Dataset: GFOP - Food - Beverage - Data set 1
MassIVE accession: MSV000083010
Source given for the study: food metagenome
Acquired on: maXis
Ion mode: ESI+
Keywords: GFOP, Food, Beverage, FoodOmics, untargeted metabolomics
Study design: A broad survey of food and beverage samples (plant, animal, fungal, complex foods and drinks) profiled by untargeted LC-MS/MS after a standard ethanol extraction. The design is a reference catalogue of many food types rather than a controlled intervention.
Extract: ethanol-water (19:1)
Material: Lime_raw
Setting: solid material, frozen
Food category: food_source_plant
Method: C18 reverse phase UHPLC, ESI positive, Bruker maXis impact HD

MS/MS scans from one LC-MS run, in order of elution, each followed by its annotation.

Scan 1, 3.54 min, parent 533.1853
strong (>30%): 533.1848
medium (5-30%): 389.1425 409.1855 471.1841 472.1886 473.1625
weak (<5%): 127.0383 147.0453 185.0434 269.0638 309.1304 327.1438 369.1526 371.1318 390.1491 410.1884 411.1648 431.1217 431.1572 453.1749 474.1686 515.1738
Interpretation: C21H34NaO14+; most likely C21H34O14 as [M+Na]+. No structure assigned.
Peak formulas, by exact mass: 533.1848 C21H34NaO14+ (precursor); 515.1738 C21H32NaO13+ loss of H2O; 473.1625 C19H30NaO12+ loss of C2H4O2; 471.1841 C20H32NaO11+ loss of CH2O3; 453.1749 C20H30NaO10+ loss of CH4O4; 409.1855 C19H30NaO8+; 389.1425 C15H26NaO10+; 371.1318 C15H24NaO9+; 309.1304 C14H22NaO6+; 269.0638 C10H14NaO7+; 185.0434 C6H10NaO5+; 147.0453 C9H7O2+

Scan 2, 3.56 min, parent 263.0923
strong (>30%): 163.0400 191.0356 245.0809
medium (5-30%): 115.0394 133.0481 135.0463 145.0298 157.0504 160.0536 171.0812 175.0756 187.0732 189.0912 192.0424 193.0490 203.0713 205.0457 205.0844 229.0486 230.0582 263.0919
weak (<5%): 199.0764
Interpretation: C14H15O5+; most likely C14H14O5 as [M+H]+. No structure assigned. Likely class: Coumarins and derivatives.
Peak formulas, by exact mass: 263.0919 C14H15O5+ (precursor); 245.0809 C14H13O4+ loss of H2O; 203.0713 C12H11O3+ loss of C2H4O2; 199.0764 C13H11O2+ loss of CH2O2 + H2O; 192.0424 C10H8O4+•; 191.0356 C10H7O4+ loss of C4H8O; 189.0912 C12H13O2+ loss of C2H2O3; 175.0756 C11H11O2+ loss of C3H4O3; 171.0812 C12H11O+ loss of C2H4O4; 163.0400 C9H7O3+; 157.0504 C7H9O4+; 145.0298 C9H5O2+; 115.0394 C5H7O3+
Ranked candidates for C14H14O5 [M+H]+: Rutaretin, CC(C)(O)C1Cc2cc3ccc(=O)oc3c(O)c2O1 0.49; none of these 0.51

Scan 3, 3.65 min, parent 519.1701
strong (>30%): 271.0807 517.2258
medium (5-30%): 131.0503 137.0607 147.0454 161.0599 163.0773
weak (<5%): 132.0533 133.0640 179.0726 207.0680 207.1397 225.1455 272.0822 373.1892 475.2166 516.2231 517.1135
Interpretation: No annotation.

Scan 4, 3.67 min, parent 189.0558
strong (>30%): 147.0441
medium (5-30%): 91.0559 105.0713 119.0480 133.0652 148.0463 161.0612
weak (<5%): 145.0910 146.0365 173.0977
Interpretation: Composition C11H9O3+; not identified further.
Peak formulas, by exact mass: 161.0612 C10H9O2+ loss of CO; 147.0441 C9H7O2+ loss of C2H2O; 133.0652 C9H9O+ loss of C2O2; 105.0713 C8H9+ loss of C3O3

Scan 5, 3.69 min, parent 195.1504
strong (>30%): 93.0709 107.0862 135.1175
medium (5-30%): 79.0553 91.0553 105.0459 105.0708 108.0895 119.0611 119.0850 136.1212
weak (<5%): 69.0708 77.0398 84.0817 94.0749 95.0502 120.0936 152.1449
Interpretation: Composition C11H19N2O+; not identified further.
Peak formulas, by exact mass: 135.1175 C10H15+ loss of CH4N2O; 107.0862 C8H11+ loss of C3H8N2O; 105.0708 C8H9+ loss of C3H10N2O; 105.0459 C6H5N2+ loss of C5H14O; 95.0502 C6H7O+; 93.0709 C7H9+; 91.0553 C7H7+; 79.0553 C6H7+

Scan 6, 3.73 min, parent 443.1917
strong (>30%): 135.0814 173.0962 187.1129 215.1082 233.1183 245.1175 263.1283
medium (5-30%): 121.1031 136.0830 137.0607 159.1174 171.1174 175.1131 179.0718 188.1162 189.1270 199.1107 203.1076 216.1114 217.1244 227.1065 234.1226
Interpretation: C21H31O10+; most likely C21H30O10 as [M+H]+. No structure assigned.
Peak formulas, by exact mass: 263.1283 C15H19O4+; 245.1175 C15H17O3+; 233.1183 C14H17O3+; 227.1065 C15H15O2+; 217.1244 C14H17O2+; 215.1082 C14H15O2+; 203.1076 C13H15O2+; 187.1129 C13H15O+; 179.0718 C10H11O3+; 175.1131 C12H15O+; 173.0962 C12H13O+; 171.1174 C13H15+; 159.1174 C12H15+; 137.0607 C8H9O2+; 135.0814 C9H11O+
Ranked candidates for C21H30O10 [M+H]+: CC(C=CC1(O)C(C)=CC(=O)CC1(C)COC1OC(CO)C(O)C(O)C1O)=CC(=O)O 0.08; CC(C=CC1(O)C(COC2OC(CO)C(O)C(O)C2O)=CC(=O)CC1(C)C)=CC(=O)O 0.05; none of these 0.87

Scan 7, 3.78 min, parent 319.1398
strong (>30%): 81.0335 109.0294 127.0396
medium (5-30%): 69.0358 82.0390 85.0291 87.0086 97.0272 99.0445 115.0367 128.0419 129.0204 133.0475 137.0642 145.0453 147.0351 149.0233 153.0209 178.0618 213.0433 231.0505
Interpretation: Composition C14H23O8+; not identified further.
Peak formulas, by exact mass: 231.0505 C9H11O7+ loss of C5H12O; 149.0233 C8H5O3+; 127.0396 C6H7O3+; 109.0294 C6H5O2+; 99.0445 C5H7O2+; 87.0086 C3H3O3+; 85.0291 C4H5O2+; 81.0335 C5H5O+

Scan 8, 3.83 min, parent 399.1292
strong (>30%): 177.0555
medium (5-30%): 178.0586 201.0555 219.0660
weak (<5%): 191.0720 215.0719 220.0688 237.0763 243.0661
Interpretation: C18H23O10+; most likely C18H22O10 as [M+H]+. No structure assigned.
Peak formulas, by exact mass: 219.0660 C12H11O4+; 201.0555 C12H9O3+; 177.0555 C10H9O3+
Ranked candidates for C18H22O10 [M+H]+: Picraquassioside A, COc1c(CCC(=O)O)c(OC2OC(CO)C(O)C(O)C2O)cc2occc12 0.07; COc1cc2occc2c(OC2OC(CO)C(O)C(O)C2O)c1CCC(=O)O 0.04; none of these 0.89

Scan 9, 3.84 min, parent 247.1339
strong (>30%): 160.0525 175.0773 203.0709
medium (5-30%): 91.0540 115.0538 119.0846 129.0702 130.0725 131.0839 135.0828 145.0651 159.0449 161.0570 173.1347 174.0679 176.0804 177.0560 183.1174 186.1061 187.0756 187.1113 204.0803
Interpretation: Composition C15H19O3+; not identified further.
Peak formulas, by exact mass: 204.0803 C12H12O3+•; 203.0709 C12H11O3+ loss of C3H8; 187.0756 C12H11O2+ loss of C3H8O; 186.1061 C13H14O+•; 183.1174 C14H15+ loss of CH2O2 + H2O; 177.0560 C10H9O3+ loss of C5H10; 175.0773 C11H11O2+ loss of C4H8O; 160.0525 C10H8O2+•; 159.0449 C10H7O2+ loss of C5H12O; 145.0651 C10H9O+; 129.0702 C10H9+; 115.0538 C9H7+; 91.0540 C7H7+

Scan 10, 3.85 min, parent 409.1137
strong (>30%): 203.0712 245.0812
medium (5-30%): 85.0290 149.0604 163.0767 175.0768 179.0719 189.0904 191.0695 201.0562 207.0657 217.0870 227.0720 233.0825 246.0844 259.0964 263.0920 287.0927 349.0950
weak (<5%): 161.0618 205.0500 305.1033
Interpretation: Not annotated.

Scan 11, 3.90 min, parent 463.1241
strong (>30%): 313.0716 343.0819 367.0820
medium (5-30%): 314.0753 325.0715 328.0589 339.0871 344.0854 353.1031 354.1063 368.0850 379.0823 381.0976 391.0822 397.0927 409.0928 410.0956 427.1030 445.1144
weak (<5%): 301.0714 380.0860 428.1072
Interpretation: Isoscoparin, C22H22O11, [M+H]+, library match (level 2). SMILES COc1cc(-c2cc(=O)c3c(O)c(C4OC(CO)C(O)C(O)C4O)c(O)cc3o2)ccc1O The isomer Swertiajaponin (COc1cc2oc(-c3ccc(O)c(O)c3)cc(=O)c2c(O)c1C1OC(CO)C(O)C(O)C1O) fits about as well.
Peak formulas, by exact mass: 445.1144 C22H21O10+ loss of H2O; 427.1030 C22H19O9+ loss of 2 H2O; 409.0928 C22H17O8+ loss of 3 H2O; 397.0927 C21H17O8+ loss of CH6O3; 391.0822 C22H15O7+ loss of H8O4; 381.0976 C21H17O7+ loss of CH6O4; 379.0823 C21H15O7+ loss of CH8O4; 367.0820 C20H15O7+ loss of C2H8O4; 353.1031 C20H17O6+; 343.0819 C18H15O7+; 339.0871 C19H15O6+; 325.0715 C18H13O6+; 313.0716 C17H13O6+; 301.0714 C16H13O6+

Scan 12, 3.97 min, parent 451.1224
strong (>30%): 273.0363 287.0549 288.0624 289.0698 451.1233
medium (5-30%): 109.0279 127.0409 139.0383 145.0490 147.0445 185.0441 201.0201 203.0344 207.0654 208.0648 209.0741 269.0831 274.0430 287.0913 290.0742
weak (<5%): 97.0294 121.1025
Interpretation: C19H24NaO11+; most likely C19H24O11 as [M+Na]+. No structure assigned.
Peak formulas, by exact mass: 451.1233 C19H24NaO11+ (precursor); 289.0698 C13H14NaO6+; 288.0624 C13H13NaO6+•; 287.0549 C13H12NaO6+; 269.0831 C16H13O4+; 207.0654 C11H11O4+; 203.0344 C11H7O4+; 185.0441 C6H10NaO5+; 147.0445 C9H7O2+; 145.0490 C4H10NaO4+; 139.0383 C5H8NaO3+; 121.1025 C9H13+; 109.0279 C6H5O2+; 97.0294 C5H5O2+
Ranked candidates for C19H24O11 [M+Na]+: Picraquassioside B, COc1c(CCC(=O)O)c(OC2OC(CO)C(O)C(O)C2O)c(OC)c2occc12 0.45; COc1coc(CCC(=O)O)c2c(OC)c(OC3OC(CO)C(O)C(O)C3O)cc1-2 0.09; COC(=O)CCc1c(OC2OC(CO)C(O)C(O)C2O)c(OC)c2occc2c1O (in silico) 0.04; none of these 0.42

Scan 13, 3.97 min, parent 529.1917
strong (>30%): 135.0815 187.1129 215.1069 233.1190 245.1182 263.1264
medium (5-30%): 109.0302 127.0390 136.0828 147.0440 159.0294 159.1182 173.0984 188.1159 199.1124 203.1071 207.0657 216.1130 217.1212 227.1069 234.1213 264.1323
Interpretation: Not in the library, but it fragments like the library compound (CC(C=CC1(O)C(C)=CC(=O)CC1(C)COC1OC(CO)C(O)C(O)C1O)=CC(=O)O) offset by +86.0004 = +C3H2O3. Likely C24H32O13, observed as [M+H]+. The scaffold is a hypothesis.
Peak formulas, by exact mass: 245.1182 C15H17O3+; 233.1190 C14H17O3+; 227.1069 C15H15O2+; 215.1069 C14H15O2+; 207.0657 C11H11O4+; 203.1071 C13H15O2+; 199.1124 C14H15O+; 187.1129 C13H15O+; 159.1182 C12H15+; 135.0815 C9H11O+

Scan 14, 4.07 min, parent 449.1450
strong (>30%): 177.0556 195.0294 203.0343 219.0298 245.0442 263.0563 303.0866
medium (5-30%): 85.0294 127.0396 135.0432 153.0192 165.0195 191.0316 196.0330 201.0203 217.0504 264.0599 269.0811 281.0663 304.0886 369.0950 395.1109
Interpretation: C22H25O10+; most likely C22H24O10 as [M+H]+. No structure assigned.
Peak formulas, by exact mass: 303.0866 C16H15O6+; 281.0663 C13H13O7+; 269.0811 C16H13O4+; 263.0563 C13H11O6+; 245.0442 C13H9O5+; 219.0298 C11H7O5+; 217.0504 C12H9O4+; 203.0343 C11H7O4+; 195.0294 C9H7O5+; 177.0556 C10H9O3+; 165.0195 C8H5O4+; 153.0192 C7H5O4+; 127.0396 C6H7O3+; 85.0294 C4H5O2+

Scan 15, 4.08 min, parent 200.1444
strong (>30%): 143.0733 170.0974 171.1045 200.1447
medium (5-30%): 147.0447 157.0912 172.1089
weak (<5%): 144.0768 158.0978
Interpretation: C14H18N+; most likely C14H17N as [M+H]+. No structure assigned. Likely class: Quinolines and derivatives.
Peak formulas, by exact mass: 200.1447 C14H18N+ (precursor); 171.1045 C12H13N+•; 170.0974 C12H12N+ loss of C2H6; 158.0978 C11H12N+ loss of C3H6; 143.0733 C10H9N+•

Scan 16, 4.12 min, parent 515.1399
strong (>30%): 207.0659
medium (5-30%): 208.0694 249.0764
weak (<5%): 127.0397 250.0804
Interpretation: Composition C22H27O14+; not identified further.
Peak formulas, by exact mass: 249.0764 C13H13O5+; 207.0659 C11H11O4+

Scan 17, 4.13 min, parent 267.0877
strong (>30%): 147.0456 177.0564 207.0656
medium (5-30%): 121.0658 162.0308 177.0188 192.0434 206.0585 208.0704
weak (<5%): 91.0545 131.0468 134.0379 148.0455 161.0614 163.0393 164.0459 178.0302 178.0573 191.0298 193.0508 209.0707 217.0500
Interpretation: C13H15O6+; most likely C13H14O6 as [M+H]+. No structure assigned. Likely class: Benzofurans.
Peak formulas, by exact mass: 207.0656 C11H11O4+ loss of C2H4O2; 193.0508 C10H9O4+ loss of C3H6O2; 192.0434 C10H8O4+•; 177.0564 C10H9O3+ loss of C3H6O3; 177.0188 C9H5O4+ loss of C4H10O2; 147.0456 C9H7O2+; 121.0658 C8H9O+; 91.0545 C7H7+

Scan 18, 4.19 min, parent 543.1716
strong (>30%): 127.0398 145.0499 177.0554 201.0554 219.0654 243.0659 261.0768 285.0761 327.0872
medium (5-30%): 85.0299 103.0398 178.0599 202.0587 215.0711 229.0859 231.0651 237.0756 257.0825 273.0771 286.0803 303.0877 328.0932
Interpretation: C24H31O14+; most likely C24H30O14 as [M+H]+. No structure assigned.
Peak formulas, by exact mass: 303.0877 C16H15O6+; 285.0761 C16H13O5+; 273.0771 C15H13O5+; 261.0768 C14H13O5+; 257.0825 C15H13O4+; 243.0659 C14H11O4+; 237.0756 C12H13O5+; 231.0651 C13H11O4+; 229.0859 C14H13O3+; 219.0654 C12H11O4+; 215.0711 C13H11O3+; 201.0554 C12H9O3+; 177.0554 C10H9O3+; 145.0499 C6H9O4+; 127.0398 C6H7O3+; 103.0398 C4H7O3+; 85.0299 C4H5O2+

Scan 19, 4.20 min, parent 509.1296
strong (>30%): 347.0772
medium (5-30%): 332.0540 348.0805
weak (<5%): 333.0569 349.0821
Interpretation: C23H25O13+; most likely C23H24O13 as [M+H]+. No structure assigned. Likely class: Flavonoids.
Peak formulas, by exact mass: 347.0772 C17H15O8+; 332.0540 C16H12O8+•

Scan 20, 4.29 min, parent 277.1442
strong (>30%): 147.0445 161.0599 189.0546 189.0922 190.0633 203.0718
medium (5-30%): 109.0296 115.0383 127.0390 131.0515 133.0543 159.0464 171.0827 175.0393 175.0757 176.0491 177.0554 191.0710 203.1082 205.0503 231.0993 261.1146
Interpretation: C16H21O4+; most likely C16H20O4 as [M+H]+. No structure assigned.
Peak formulas, by exact mass: 261.1146 C15H17O4+ loss of CH4; 205.0503 C11H9O4+ loss of C5H12; 203.1082 C13H15O2+ loss of C3H6O2; 203.0718 C12H11O3+ loss of C4H10O; 191.0710 C11H11O3+ loss of C5H10O; 190.0633 C11H10O3+•; 189.0922 C12H13O2+ loss of C4H8O2; 189.0546 C11H9O3+ loss of C5H12O; 177.0554 C10H9O3+; 175.0757 C11H11O2+; 175.0393 C10H7O3+; 161.0599 C10H9O2+; 147.0445 C9H7O2+; 127.0390 C6H7O3+; 109.0296 C6H5O2+

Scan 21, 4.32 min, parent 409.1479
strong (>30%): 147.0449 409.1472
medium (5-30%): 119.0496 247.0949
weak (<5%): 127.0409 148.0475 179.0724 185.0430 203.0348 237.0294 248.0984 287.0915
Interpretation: No annotation.

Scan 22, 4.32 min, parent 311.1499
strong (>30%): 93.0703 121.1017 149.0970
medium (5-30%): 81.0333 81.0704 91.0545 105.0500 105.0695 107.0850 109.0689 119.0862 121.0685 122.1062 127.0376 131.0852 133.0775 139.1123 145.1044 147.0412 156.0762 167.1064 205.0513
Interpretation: Composition C16H23O6+; not identified further.
Peak formulas, by exact mass: 149.0970 C10H13O+; 139.1123 C9H15O+; 131.0852 C10H11+; 121.1017 C9H13+; 119.0862 C9H11+; 105.0695 C8H9+; 93.0703 C7H9+; 91.0545 C7H7+; 81.0704 C6H9+; 81.0333 C5H5O+

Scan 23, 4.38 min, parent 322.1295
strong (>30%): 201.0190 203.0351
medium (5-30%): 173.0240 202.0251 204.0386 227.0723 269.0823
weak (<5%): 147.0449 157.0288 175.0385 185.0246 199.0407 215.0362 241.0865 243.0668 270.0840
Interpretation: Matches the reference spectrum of Heraclenol. Formula C16H16O6, ion [M+NH4]+, structure CC(C)(O)C(O)COc1c2occc2cc2ccc(=O)oc12.
Peak formulas, by exact mass: 269.0823 C16H13O4+ loss of 2 H2O + NH3; 243.0668 C14H11O4+ loss of C2H9NO2; 241.0865 C15H13O3+ loss of CH7NO3; 227.0723 C14H11O3+ loss of C2H9NO3; 203.0351 C11H7O4+ from *Oc1c2occc2cc2ccc(=O)oc12; 147.0449 C9H7O2+

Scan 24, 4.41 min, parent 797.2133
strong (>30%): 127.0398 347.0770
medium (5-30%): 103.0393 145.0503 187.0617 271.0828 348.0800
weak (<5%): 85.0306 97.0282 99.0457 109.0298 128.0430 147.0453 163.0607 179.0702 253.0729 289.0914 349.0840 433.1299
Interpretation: Composition C35H41O21+; not identified further.
Peak formulas, by exact mass: 347.0770 C17H15O8+; 271.0828 C12H15O7+; 187.0617 C8H11O5+; 145.0503 C6H9O4+; 127.0398 C6H7O3+; 109.0298 C6H5O2+; 103.0393 C4H7O3+

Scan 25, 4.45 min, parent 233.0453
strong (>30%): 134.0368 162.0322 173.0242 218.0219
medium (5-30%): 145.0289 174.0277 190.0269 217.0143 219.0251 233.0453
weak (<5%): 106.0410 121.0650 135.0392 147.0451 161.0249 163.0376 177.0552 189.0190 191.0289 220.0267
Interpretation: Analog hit: methoxsalen | COc1c2occc2cc2ccc(=O)oc12 | [M+H]+ | delta +15.9949 | +O. Likely C12H8O5, observed as [M+H]+. The scaffold is a hypothesis.
Peak formulas, by exact mass: 233.0453 C12H9O5+ (precursor); 218.0219 C11H6O5+•; 190.0269 C10H6O4+•; 177.0552 C10H9O3+ loss of C2O2; 162.0322 C9H6O3+•; 161.0249 C9H5O3+ loss of C3H4O2; 147.0451 C9H7O2+ loss of C3H2O3; 145.0289 C9H5O2+ loss of C3H4O3; 134.0368 C8H6O2+•
